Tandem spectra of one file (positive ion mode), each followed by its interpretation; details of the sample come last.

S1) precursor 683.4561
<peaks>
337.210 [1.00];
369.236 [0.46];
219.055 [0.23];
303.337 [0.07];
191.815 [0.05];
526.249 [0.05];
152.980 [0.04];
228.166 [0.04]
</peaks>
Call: No confident match or formula. RT = 2.3 min

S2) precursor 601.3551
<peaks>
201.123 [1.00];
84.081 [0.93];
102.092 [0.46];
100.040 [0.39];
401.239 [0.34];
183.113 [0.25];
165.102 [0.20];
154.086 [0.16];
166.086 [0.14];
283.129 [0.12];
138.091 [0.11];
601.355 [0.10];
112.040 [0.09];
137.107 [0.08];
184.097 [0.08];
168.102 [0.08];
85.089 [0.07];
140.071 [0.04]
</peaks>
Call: [M+H]+ of deferrioxamine E (C27H48N6O9); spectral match. O=C1CCC(=O)N(O)CCCCCNC(=O)CCC(=O)N(O)CCCCCNC(=O)CCC(=O)N(O)CCCCCN1. Compound class: Macrolactams. RT = 2.3 min.
Annotated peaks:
  84.081 = C5H10N+
  100.040 = C4H6NO2+
  102.092 = C5H12NO+
  112.040 = C5H6NO2+
  137.107 = C8H13N2+
  138.091 = C8H12NO+
  140.071 = C7H10NO2+
  154.086 = C8H12NO2+
  165.102 = C9H13N2O+
  166.086 = C9H12NO2+
  168.102 = C9H14NO2+
  183.113 = C9H15N2O2+
  184.097 = C9H14NO3+
  201.123 = C9H17N2O3+
  283.129 = C13H19N2O5+
  401.239 = C18H33N4O6+
  601.355 = precursor

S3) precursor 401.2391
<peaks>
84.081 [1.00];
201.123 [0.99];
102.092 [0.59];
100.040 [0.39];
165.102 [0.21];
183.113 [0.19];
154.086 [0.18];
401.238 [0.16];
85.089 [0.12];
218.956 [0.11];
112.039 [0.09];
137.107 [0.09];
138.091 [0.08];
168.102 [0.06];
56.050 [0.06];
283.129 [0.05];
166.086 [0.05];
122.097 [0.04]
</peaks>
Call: [M+H]+ of C18H32N4O6. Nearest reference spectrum Bisucaberin, C1CC(=O)N(O)CCCCCNC(=O)CCC(=O)N(O)CCCCCNC1=O; the fit is partial, so an isomer is as likely. Class: Phenylpropanoids and polyketides > Macrolactams. Possibly an in-source product of S2. RT = 2.3 min.
Annotated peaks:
  84.081 = C5H10N+
  100.040 = C4H6NO2+
  102.092 = C5H12NO+
  112.039 = C5H6NO2+
  122.097 = C8H12N+
  137.107 = C8H13N2+
  138.091 = C8H12NO+
  154.086 = C8H12NO2+
  165.102 = C9H13N2O+
  166.086 = C9H12NO2+
  168.102 = C9H14NO2+
  183.113 = C9H15N2O2+
  201.123 = C9H17N2O3+
  283.129 = C13H19N2O5+ (loss of C5H14N2O)
  401.238 = precursor

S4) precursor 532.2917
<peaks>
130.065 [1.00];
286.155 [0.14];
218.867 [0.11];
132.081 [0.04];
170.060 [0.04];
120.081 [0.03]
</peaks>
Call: Unassigned. RT = 2.5 min

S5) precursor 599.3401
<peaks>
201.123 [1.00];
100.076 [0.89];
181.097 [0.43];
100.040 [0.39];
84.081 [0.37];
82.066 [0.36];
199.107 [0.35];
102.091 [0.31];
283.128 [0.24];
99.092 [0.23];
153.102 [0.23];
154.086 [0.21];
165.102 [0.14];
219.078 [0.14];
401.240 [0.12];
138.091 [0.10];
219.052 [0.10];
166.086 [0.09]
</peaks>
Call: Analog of desmethylenylnocardamine (O=C1CCC(=O)N(O)CCCCCNC(=O)CCC(=O)N(O)CCCCNC(=O)CCC(=O)N(O)CCCCCN1); mass difference +12.0000, +C. Likely C27H46N6O9, observed as [M+H]+. The scaffold is a hypothesis. RT = 2.5 min.
Annotated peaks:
  82.066 = C5H8N+
  84.081 = C5H10N+
  100.040 = C4H6NO2+
  100.076 = C5H10NO+
  102.091 = C5H12NO+
  138.091 = C8H12NO+
  154.086 = C8H12NO2+
  165.102 = C9H13N2O+
  166.086 = C9H12NO2+
  181.097 = C9H13N2O2+
  199.107 = C9H15N2O3+
  201.123 = C9H17N2O3+
  283.128 = C11H17N5O4+•
  401.240 = C18H33N4O6+ (loss of C9H14N2O3)

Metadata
Organism or sample type: Streptomyces sp.
MS platform: Q Exactive HF
Study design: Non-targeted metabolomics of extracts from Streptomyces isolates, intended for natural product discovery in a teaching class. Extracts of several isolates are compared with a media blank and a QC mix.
Method: high mass range acquisition
Data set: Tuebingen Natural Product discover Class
